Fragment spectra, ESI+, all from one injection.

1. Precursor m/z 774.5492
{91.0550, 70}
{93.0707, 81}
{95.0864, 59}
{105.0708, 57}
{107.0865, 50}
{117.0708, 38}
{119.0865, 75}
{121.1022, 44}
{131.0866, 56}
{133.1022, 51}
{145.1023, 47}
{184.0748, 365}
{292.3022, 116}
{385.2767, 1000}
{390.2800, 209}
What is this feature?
Ion formula C45H77NO7P+; adduct and structure open. Class: Glycerophospholipids. Estimated probability 1.00. Retention 63.3 min.
Peak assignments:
- 91.0550 = C7H7+
- 93.0707 = C7H9+
- 95.0864 = C7H11+
- 105.0708 = C8H9+
- 107.0865 = C8H11+
- 119.0865 = C9H11+
- 121.1022 = C9H13+
- 131.0866 = C10H11+
- 133.1022 = C10H13+
- 145.1023 = C11H13+
- 184.0748 = C5H15NO4P+
- 292.3022 = C20H38N+
- 385.2767 = C25H37O3+
- 390.2800 = C20H41NO4P+

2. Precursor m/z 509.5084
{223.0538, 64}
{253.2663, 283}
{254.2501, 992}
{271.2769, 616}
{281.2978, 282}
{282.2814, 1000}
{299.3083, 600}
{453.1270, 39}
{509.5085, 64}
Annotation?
Likely formula C32H64N2O2 ([M+H]+, ion C32H65N2O2+). Class: Fatty Acyls. Estimated probability 0.91. Retention 62.5 min.
Peak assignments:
- 253.2663 = C16H33N2+
- 254.2501 = C16H32NO+
- 271.2769 = C16H35N2O+
- 281.2978 = C18H37N2+
- 282.2814 = C18H36NO+
- 299.3083 = C18H39N2O+
- 509.5085 = C32H65N2O2+ precursor
Ranked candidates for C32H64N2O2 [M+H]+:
- 50% N-[2-(tetradecanoylamino)ethyl]hexadecanamide, CCCCCCCCCCCCCCCC(=O)NCCNC(=O)CCCCCCCCCCCCC
- 50% not listed

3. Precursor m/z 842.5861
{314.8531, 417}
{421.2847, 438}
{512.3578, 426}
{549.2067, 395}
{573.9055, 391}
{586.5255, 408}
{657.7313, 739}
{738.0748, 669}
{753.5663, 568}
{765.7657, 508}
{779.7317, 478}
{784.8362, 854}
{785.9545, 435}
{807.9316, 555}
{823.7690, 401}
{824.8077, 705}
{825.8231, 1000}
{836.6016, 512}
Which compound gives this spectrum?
No annotation. Retention 85.3 min.

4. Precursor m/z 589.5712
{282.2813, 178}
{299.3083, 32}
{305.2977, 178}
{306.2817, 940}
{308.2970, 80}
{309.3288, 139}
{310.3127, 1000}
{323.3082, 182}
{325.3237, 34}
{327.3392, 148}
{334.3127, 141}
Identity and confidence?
Ion formula C38H73N2O2+; adduct and structure open. Class: Fatty Acyls. Estimated probability 0.98. Retention 66.5 min.
Peak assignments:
- 282.2813 = C18H36NO+
- 305.2977 = C20H37N2+
- 306.2817 = C20H36NO+
- 308.2970 = C20H38NO+
- 309.3288 = C20H41N2+
- 310.3127 = C20H40NO+
- 323.3082 = C20H39N2O+
- 327.3392 = C20H43N2O+
- 334.3127 = C22H40NO+

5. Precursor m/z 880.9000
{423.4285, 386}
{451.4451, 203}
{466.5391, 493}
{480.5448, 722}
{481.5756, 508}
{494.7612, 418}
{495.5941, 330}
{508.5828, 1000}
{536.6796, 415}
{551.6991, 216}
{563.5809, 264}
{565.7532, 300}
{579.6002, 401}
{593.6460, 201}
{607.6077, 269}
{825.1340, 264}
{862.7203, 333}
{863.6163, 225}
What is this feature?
No confident match or formula. Retention 78.3 min.

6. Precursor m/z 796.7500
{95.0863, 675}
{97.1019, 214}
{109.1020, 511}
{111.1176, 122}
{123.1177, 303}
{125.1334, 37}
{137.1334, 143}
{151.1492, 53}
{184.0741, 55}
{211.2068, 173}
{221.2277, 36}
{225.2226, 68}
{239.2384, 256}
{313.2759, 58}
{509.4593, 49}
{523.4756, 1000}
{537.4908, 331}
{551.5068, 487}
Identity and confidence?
Likely formula C49H94O6 ([M+NH4]+, ion C49H98NO6+). Class: Glycerolipids. Estimated probability 0.97. Retention 73.9 min.
Peak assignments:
- 95.0863 = C7H11+
- 97.1019 = C7H13+
- 109.1020 = C8H13+
- 111.1176 = C8H15+
- 123.1177 = C9H15+
- 137.1334 = C10H17+
- 151.1492 = C11H19+
- 211.2068 = C14H27O+
- 225.2226 = C15H29O+
- 239.2384 = C16H31O+
- 313.2759 = C19H37O3+
- 509.4593 = C32H61O4+
- 523.4756 = C33H63O4+
- 537.4908 = C34H65O4+
- 551.5068 = C35H67O4+

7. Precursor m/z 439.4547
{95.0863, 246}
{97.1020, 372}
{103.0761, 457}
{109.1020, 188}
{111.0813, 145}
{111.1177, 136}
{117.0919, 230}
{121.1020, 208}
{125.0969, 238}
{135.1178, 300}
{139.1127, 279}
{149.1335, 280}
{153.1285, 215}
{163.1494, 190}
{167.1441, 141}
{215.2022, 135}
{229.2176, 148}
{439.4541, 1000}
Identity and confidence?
Ion formula C29H59O2+; adduct and structure open. Class: Fatty Acyls. Estimated probability 0.95. Retention 70.0 min.
Peak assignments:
- 95.0863 = C7H11+
- 97.1020 = C7H13+
- 103.0761 = C5H11O2+
- 109.1020 = C8H13+
- 111.0813 = C7H11O+
- 111.1177 = C8H15+
- 117.0919 = C6H13O2+
- 121.1020 = C9H13+
- 125.0969 = C8H13O+
- 135.1178 = C10H15+
- 139.1127 = C9H15O+
- 149.1335 = C11H17+
- 153.1285 = C10H17O+
- 163.1494 = C12H19+
- 167.1441 = C11H19O+
- 215.2022 = C13H27O2+
- 229.2176 = C14H29O2+
- 439.4541 = C29H59O2+ precursor

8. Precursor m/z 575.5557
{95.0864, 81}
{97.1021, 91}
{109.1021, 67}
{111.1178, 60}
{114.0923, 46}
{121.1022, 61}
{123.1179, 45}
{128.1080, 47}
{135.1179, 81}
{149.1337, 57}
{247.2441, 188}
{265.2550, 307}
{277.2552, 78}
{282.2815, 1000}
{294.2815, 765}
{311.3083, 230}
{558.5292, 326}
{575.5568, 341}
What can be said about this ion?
Ion formula C37H71N2O2+; adduct and structure open. Estimated probability 0.97. Retention 66.6 min.
Peak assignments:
- 95.0864 = C7H11+
- 97.1021 = C7H13+
- 109.1021 = C8H13+
- 111.1178 = C8H15+
- 114.0923 = C6H12NO+
- 121.1022 = C9H13+
- 123.1179 = C9H15+
- 128.1080 = C7H14NO+
- 135.1179 = C10H15+
- 149.1337 = C11H17+
- 247.2441 = C18H31+
- 265.2550 = C18H33O+
- 277.2552 = C19H33O+
- 282.2815 = C18H36NO+
- 294.2815 = C19H36NO+
- 311.3083 = C19H39N2O+
- 558.5292 = C37H68NO2+ (NH3 lost)
- 575.5568 = C37H71N2O2+ precursor

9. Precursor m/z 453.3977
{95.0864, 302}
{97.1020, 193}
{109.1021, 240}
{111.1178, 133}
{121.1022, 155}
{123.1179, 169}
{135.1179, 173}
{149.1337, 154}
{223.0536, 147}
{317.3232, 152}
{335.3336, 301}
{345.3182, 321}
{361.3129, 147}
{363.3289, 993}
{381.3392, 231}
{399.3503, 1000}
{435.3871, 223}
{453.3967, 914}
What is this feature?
Ion formula C28H53O4+; adduct and structure open. Estimated probability 0.90. Retention 62.3 min.
Peak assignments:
- 95.0864 = C7H11+
- 97.1020 = C7H13+
- 109.1021 = C8H13+
- 111.1178 = C8H15+
- 121.1022 = C9H13+
- 123.1179 = C9H15+
- 135.1179 = C10H15+
- 149.1337 = C11H17+
- 317.3232 = C23H41+ (C5H12O4 lost)
- 335.3336 = C23H43O+ (C5H10O3 lost)
- 363.3289 = C24H43O2+ (C4H10O2 lost)
- 381.3392 = C24H45O3+ (C4H8O lost)
- 399.3503 = C24H47O4+ (C4H6 lost)
- 435.3871 = C28H51O3+ (H2O lost)
- 453.3967 = C28H53O4+ precursor

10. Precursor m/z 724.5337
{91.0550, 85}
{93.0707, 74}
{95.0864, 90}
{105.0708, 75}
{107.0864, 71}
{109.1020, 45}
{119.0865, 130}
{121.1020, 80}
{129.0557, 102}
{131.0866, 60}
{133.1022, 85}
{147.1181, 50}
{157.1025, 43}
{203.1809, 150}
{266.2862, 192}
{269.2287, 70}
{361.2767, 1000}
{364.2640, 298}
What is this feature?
Ion formula C41H75NO7P+; adduct and structure open. Class: Glycerophospholipids. Estimated probability 1.00. Retention 63.4 min.
Peak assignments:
- 91.0550 = C7H7+
- 93.0707 = C7H9+
- 95.0864 = C7H11+
- 105.0708 = C8H9+
- 107.0864 = C8H11+
- 109.1020 = C8H13+
- 119.0865 = C9H11+
- 121.1020 = C9H13+
- 129.0557 = C6H9O3+
- 131.0866 = C10H11+
- 133.1022 = C10H13+
- 147.1181 = C11H15+
- 157.1025 = C12H13+
- 203.1809 = C15H23+
- 266.2862 = C18H36N+
- 269.2287 = C20H29+
- 361.2767 = C23H37O3+
- 364.2640 = C18H39NO4P+

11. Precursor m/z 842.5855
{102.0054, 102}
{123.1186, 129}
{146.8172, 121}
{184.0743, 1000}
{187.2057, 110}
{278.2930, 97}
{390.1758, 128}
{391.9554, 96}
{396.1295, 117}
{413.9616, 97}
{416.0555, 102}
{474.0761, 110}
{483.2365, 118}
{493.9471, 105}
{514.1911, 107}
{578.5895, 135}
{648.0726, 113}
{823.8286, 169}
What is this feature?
No annotation. Retention 74.7 min.

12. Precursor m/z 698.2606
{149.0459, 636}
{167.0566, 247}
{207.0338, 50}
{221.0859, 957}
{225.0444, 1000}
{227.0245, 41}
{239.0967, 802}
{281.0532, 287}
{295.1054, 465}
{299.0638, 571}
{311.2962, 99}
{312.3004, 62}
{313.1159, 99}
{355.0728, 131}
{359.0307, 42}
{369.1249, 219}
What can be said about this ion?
Unknown. Retention 68.8 min.

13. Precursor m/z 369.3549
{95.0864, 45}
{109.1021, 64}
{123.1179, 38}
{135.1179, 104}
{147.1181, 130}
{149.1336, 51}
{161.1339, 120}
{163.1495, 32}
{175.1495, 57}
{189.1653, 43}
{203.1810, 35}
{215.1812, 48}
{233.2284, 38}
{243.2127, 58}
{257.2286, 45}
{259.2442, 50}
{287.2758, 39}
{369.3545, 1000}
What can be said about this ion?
Ion formula C27H45+; adduct and structure open. Class: Steroids and steroid derivatives. Estimated probability 1.00. Retention 74.8 min.
Peak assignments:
- 95.0864 = C7H11+
- 109.1021 = C8H13+
- 123.1179 = C9H15+
- 135.1179 = C10H15+
- 147.1181 = C11H15+
- 149.1336 = C11H17+
- 161.1339 = C12H17+
- 163.1495 = C12H19+
- 175.1495 = C13H19+ (C14H26 lost)
- 189.1653 = C14H21+ (C13H24 lost)
- 203.1810 = C15H23+ (C12H22 lost)
- 215.1812 = C16H23+ (C11H22 lost)
- 233.2284 = C17H29+ (C10H16 lost)
- 243.2127 = C18H27+ (C9H18 lost)
- 257.2286 = C19H29+ (C8H16 lost)
- 259.2442 = C19H31+ (C8H14 lost)
- 287.2758 = C21H35+ (C6H10 lost)
- 369.3545 = C27H45+ precursor

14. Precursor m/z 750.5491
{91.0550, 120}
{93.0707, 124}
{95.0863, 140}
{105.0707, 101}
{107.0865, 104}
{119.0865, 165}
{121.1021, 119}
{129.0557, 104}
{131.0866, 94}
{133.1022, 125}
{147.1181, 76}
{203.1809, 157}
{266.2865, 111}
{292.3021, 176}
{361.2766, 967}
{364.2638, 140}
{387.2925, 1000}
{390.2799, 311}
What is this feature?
Ion formula C43H77NO7P+; adduct and structure open. Class: Glycerophospholipids. Estimated probability 1.00. Retention 64.2 min.
Peak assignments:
- 91.0550 = C7H7+
- 93.0707 = C7H9+
- 95.0863 = C7H11+
- 105.0707 = C8H9+
- 107.0865 = C8H11+
- 119.0865 = C9H11+
- 121.1021 = C9H13+
- 129.0557 = C6H9O3+
- 131.0866 = C10H11+
- 133.1022 = C10H13+
- 147.1181 = C11H15+
- 203.1809 = C15H23+
- 266.2865 = C18H36N+
- 292.3021 = C20H38N+
- 361.2766 = C23H37O3+
- 364.2638 = C18H39NO4P+
- 387.2925 = C25H39O3+
- 390.2799 = C20H41NO4P+

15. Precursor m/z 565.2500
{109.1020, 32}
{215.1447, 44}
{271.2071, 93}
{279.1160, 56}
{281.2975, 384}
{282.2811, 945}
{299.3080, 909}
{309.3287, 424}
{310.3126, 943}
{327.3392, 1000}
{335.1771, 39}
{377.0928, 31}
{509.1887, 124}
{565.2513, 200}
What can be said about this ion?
No confident match or formula. Retention 75.4 min.

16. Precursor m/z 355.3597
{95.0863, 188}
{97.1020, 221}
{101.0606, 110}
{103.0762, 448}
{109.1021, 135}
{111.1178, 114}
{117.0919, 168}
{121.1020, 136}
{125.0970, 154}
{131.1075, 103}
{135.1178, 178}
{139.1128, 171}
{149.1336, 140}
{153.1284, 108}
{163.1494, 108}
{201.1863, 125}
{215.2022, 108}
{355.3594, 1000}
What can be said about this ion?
Ion formula C23H47O2+; adduct and structure open. Class: Fatty Acyls. Estimated probability 0.99. Retention 64.1 min.
Peak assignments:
- 95.0863 = C7H11+
- 97.1020 = C7H13+
- 101.0606 = C5H9O2+
- 103.0762 = C5H11O2+
- 109.1021 = C8H13+
- 111.1178 = C8H15+
- 117.0919 = C6H13O2+
- 121.1020 = C9H13+
- 125.0970 = C8H13O+
- 131.1075 = C7H15O2+
- 135.1178 = C10H15+
- 139.1128 = C9H15O+
- 149.1336 = C11H17+
- 153.1284 = C10H17O+
- 163.1494 = C12H19+ (C11H28O2 lost)
- 201.1863 = C12H25O2+ (C11H22 lost)
- 215.2022 = C13H27O2+ (C10H20 lost)
- 355.3594 = C23H47O2+ precursor

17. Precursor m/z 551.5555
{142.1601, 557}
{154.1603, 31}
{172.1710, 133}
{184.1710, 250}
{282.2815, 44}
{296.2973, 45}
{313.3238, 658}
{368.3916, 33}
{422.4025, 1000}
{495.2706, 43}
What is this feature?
Likely formula C35H70N2O2 ([M+H]+, ion C35H71N2O2+). Class: Fatty Acyls. Estimated probability 0.99. Retention 64.5 min.
Peak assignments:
- 142.1601 = C9H20N+
- 172.1710 = C10H22NO+
- 184.1710 = C11H22NO+
- 282.2815 = C18H36NO+
- 296.2973 = C19H38NO+
- 313.3238 = C19H41N2O+
- 422.4025 = C27H52NO2+ (C8H19N lost)

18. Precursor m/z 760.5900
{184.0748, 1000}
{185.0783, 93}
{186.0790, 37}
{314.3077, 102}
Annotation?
Lipid: PC 34:1 (C42H82NO8P, [M+H]+). Retention 62.4 min.
Peak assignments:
- 184.0748 = C5H15NO4P+
- 314.3077 = C19H40NO2+

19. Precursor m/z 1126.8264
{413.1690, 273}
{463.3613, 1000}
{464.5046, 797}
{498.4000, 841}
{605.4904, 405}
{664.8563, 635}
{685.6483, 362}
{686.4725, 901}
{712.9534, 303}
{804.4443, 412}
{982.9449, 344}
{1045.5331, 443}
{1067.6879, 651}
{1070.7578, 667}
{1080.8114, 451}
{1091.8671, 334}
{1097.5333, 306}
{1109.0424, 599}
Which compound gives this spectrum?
Unassigned. Retention 65.7 min.

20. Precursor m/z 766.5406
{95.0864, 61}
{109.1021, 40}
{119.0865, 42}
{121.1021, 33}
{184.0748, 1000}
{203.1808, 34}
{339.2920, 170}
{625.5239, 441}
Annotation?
Ion formula C43H77NO8P+; adduct and structure open. Class: Glycerophospholipids. Estimated probability 1.00. Retention 62.5 min.
Peak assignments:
- 95.0864 = C7H11+
- 109.1021 = C8H13+
- 119.0865 = C9H11+
- 184.0748 = C5H15NO4P+
- 339.2920 = C21H39O3+
- 625.5239 = C41H69O4+ (C2H8NO4P lost)

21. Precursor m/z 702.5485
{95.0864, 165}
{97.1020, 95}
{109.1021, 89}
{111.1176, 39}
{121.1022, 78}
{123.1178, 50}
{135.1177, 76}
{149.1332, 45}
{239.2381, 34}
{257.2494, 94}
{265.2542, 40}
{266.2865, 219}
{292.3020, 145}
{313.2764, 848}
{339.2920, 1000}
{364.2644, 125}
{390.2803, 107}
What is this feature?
Ion formula C39H77NO7P+; adduct and structure open. Class: Glycerophospholipids. Estimated probability 0.99. Retention 65.4 min.
Peak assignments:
- 95.0864 = C7H11+
- 97.1020 = C7H13+
- 109.1021 = C8H13+
- 121.1022 = C9H13+
- 123.1178 = C9H15+
- 135.1177 = C10H15+
- 149.1332 = C11H17+
- 257.2494 = C16H33O2+
- 265.2542 = C18H33O+
- 266.2865 = C18H36N+
- 292.3020 = C20H38N+
- 313.2764 = C19H37O3+
- 339.2920 = C21H39O3+
- 364.2644 = C18H39NO4P+
- 390.2803 = C20H41NO4P+

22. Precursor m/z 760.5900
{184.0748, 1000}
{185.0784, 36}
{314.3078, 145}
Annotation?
Lipid: PC 34:1 (C42H82NO8P, [M+H]+). Retention 63.5 min.
Peak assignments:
- 184.0748 = C5H15NO4P+
- 314.3078 = C19H40NO2+

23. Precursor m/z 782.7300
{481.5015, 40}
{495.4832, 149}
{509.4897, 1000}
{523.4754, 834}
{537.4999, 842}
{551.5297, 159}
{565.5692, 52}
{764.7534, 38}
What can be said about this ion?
Lipid: TG 45:0 (C48H92O6, [M+NH4]+). Retention 73.6 min.
Peak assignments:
- 481.5015 = C32H65O2+
- 495.4832 = C32H63O3+
- 523.4754 = C33H63O4+

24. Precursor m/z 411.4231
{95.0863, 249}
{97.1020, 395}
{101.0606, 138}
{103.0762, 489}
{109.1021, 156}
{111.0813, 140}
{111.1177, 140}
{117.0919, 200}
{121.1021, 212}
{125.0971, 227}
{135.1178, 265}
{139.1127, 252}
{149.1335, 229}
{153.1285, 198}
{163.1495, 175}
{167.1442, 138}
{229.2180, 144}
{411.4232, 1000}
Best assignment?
Likely formula C27H54O2 ([M+H]+, ion C27H55O2+). Class: Fatty Acyls. Estimated probability 0.91. Retention 68.5 min.
Peak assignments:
- 95.0863 = C7H11+
- 97.1020 = C7H13+
- 101.0606 = C5H9O2+
- 103.0762 = C5H11O2+
- 109.1021 = C8H13+
- 111.0813 = C7H11O+
- 111.1177 = C8H15+
- 117.0919 = C6H13O2+
- 121.1021 = C9H13+
- 125.0971 = C8H13O+
- 135.1178 = C10H15+
- 139.1127 = C9H15O+
- 149.1335 = C11H17+
- 153.1285 = C10H17O+
- 163.1495 = C12H19+
- 167.1442 = C11H19O+
- 229.2180 = C14H29O2+ (C13H26 lost)
- 411.4232 = C27H55O2+ precursor
Ranked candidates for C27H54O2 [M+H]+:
- 33% Methyl hexacosanoate, CCCCCCCCCCCCCCCCCCCCCCCCCC(=O)OC
- 3% 3-methylbutyl docosanoate, CCCCCCCCCCCCCCCCCCCCCC(=O)OCCC(C)C
- 64% not listed

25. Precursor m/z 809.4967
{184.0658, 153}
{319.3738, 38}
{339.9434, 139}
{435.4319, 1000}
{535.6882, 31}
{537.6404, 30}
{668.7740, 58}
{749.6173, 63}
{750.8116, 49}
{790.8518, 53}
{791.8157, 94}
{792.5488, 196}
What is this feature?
Not annotated. Retention 67.5 min.

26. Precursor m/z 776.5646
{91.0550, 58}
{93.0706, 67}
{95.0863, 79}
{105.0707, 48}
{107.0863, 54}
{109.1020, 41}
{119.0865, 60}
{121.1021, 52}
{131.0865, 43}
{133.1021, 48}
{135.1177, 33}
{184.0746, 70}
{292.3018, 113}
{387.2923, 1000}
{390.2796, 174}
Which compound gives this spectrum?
Ion formula C45H79NO7P+; adduct and structure open. Class: Glycerophospholipids. Estimated probability 1.00. Retention 64.1 min.
Peak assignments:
- 91.0550 = C7H7+
- 93.0706 = C7H9+
- 95.0863 = C7H11+
- 105.0707 = C8H9+
- 107.0863 = C8H11+
- 109.1020 = C8H13+
- 119.0865 = C9H11+
- 121.1021 = C9H13+
- 131.0865 = C10H11+
- 133.1021 = C10H13+
- 184.0746 = C5H15NO4P+
- 292.3018 = C20H38N+
- 387.2923 = C25H39O3+
- 390.2796 = C20H41NO4P+

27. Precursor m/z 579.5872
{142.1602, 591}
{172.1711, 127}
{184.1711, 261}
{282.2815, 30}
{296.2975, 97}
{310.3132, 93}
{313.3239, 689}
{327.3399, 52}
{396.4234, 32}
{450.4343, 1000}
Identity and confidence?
Likely formula C37H74N2O2 ([M+H]+, ion C37H75N2O2+). Class: Fatty Acyls. Estimated probability 0.95. Retention 66.6 min.
Peak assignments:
- 142.1602 = C9H20N+
- 172.1711 = C10H22NO+
- 184.1711 = C11H22NO+
- 296.2975 = C19H38NO+
- 310.3132 = C20H40NO+
- 313.3239 = C19H41N2O+
- 327.3399 = C20H43N2O+
- 450.4343 = C29H56NO2+ (C8H19N lost)

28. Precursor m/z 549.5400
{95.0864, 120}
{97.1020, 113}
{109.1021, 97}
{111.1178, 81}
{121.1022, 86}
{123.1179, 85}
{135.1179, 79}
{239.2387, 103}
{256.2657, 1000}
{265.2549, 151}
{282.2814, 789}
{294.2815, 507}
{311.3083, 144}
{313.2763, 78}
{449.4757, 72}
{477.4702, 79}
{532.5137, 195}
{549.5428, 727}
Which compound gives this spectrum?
Ion formula C35H69N2O2+; adduct and structure open. Class: Fatty Acyls. Estimated probability 0.99. Retention 66.3 min.
Peak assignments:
- 95.0864 = C7H11+
- 97.1020 = C7H13+
- 109.1021 = C8H13+
- 111.1178 = C8H15+
- 121.1022 = C9H13+
- 123.1179 = C9H15+
- 135.1179 = C10H15+
- 239.2387 = C16H31O+
- 256.2657 = C16H34NO+
- 265.2549 = C18H33O+
- 282.2814 = C18H36NO+
- 294.2815 = C19H36NO+
- 311.3083 = C19H39N2O+
- 449.4757 = C31H61O+ (C4H8N2O lost)
- 477.4702 = C32H61O2+ (C3H8N2 lost)
- 532.5137 = C35H66NO2+ (NH3 lost)
- 549.5428 = C35H69N2O2+ precursor

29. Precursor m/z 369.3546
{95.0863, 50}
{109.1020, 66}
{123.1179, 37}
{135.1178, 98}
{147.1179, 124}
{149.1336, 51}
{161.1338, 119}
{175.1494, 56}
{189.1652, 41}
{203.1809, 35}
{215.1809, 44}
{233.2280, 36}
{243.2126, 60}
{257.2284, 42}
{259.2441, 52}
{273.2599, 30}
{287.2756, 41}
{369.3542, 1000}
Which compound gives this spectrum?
Ion formula C27H45+; adduct and structure open. Class: Steroids and steroid derivatives. Estimated probability 1.00. Retention 75.9 min.
Peak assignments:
- 95.0863 = C7H11+
- 109.1020 = C8H13+
- 123.1179 = C9H15+
- 135.1178 = C10H15+
- 147.1179 = C11H15+
- 149.1336 = C11H17+
- 161.1338 = C12H17+
- 175.1494 = C13H19+ (C14H26 lost)
- 189.1652 = C14H21+ (C13H24 lost)
- 203.1809 = C15H23+ (C12H22 lost)
- 215.1809 = C16H23+ (C11H22 lost)
- 233.2280 = C17H29+ (C10H16 lost)
- 243.2126 = C18H27+ (C9H18 lost)
- 257.2284 = C19H29+ (C8H16 lost)
- 259.2441 = C19H31+ (C8H14 lost)
- 273.2599 = C20H33+ (C7H12 lost)
- 287.2756 = C21H35+ (C6H10 lost)
- 369.3542 = C27H45+ precursor

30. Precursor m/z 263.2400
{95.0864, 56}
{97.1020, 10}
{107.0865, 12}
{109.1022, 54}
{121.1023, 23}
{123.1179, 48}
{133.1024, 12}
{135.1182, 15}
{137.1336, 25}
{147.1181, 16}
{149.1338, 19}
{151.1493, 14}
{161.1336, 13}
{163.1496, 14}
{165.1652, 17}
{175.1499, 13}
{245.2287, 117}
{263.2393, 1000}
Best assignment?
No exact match. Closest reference: Lactobacillic acid, CCCCCCC1CC1CCCCCCCCCC(=O)O ([M+H-H2O]+ 279.2682), shifted by -16.0313 (-CH4). That gives C18H31O+. The link is tentative. Retention 85.5 min.
Peak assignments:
- 95.0864 = C7H11+ (C11H20O lost)
- 97.1020 = C7H13+ (C11H18O lost)
- 107.0865 = C8H11+ (C10H20O lost)
- 109.1022 = C8H13+ (C10H18O lost)
- 121.1023 = C9H13+ (C9H18O lost)
- 123.1179 = C9H15+ (C9H16O lost)
- 133.1024 = C10H13+ (C8H18O lost)
- 135.1182 = C10H15+ (C8H16O lost)
- 137.1336 = C10H17+ (C8H14O lost)
- 147.1181 = C11H15+ (C7H16O lost)
- 149.1338 = C11H17+ (C7H14O lost)
- 151.1493 = C11H19+ (C7H12O lost)
- 161.1336 = C12H17+ (C6H14O lost)
- 163.1496 = C12H19+ (C6H12O lost)
- 165.1652 = C12H21+ (C6H10O lost)
- 175.1499 = C13H19+ (C5H12O lost)
- 245.2287 = C18H29+ (H2O lost)
- 263.2393 = C18H31O+ precursor

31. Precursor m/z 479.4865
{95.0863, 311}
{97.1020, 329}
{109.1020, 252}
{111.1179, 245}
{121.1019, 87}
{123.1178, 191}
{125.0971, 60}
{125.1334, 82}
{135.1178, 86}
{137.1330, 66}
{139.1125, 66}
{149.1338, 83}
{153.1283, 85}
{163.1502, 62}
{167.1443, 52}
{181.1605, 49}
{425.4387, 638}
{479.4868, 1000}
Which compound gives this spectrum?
Tentative composition C32H63O2+. Estimated probability 0.58. Retention 73.3 min.
Peak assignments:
- 95.0863 = C7H11+
- 97.1020 = C7H13+
- 109.1020 = C8H13+
- 111.1179 = C8H15+
- 121.1019 = C9H13+
- 123.1178 = C9H15+
- 125.0971 = C8H13O+
- 125.1334 = C9H17+
- 135.1178 = C10H15+
- 137.1330 = C10H17+
- 139.1125 = C9H15O+
- 149.1338 = C11H17+
- 153.1283 = C10H17O+
- 163.1502 = C12H19+
- 167.1443 = C11H19O+
- 181.1605 = C12H21O+
- 425.4387 = C28H57O2+ (C4H6 lost)
- 479.4868 = C32H63O2+ precursor

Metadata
Sample origin: Mus musculus
Instrument: LTQ Orbitrap Velos
Preparation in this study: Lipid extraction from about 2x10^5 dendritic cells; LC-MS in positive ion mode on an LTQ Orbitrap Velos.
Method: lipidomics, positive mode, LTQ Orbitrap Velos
Material: dendritic cells
Treatment: West Nile virus wild type (WNV-NY)
Time: 24 h
Project: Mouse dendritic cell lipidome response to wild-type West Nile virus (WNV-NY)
Tags: omics, proteomics, West Nile virus
Repository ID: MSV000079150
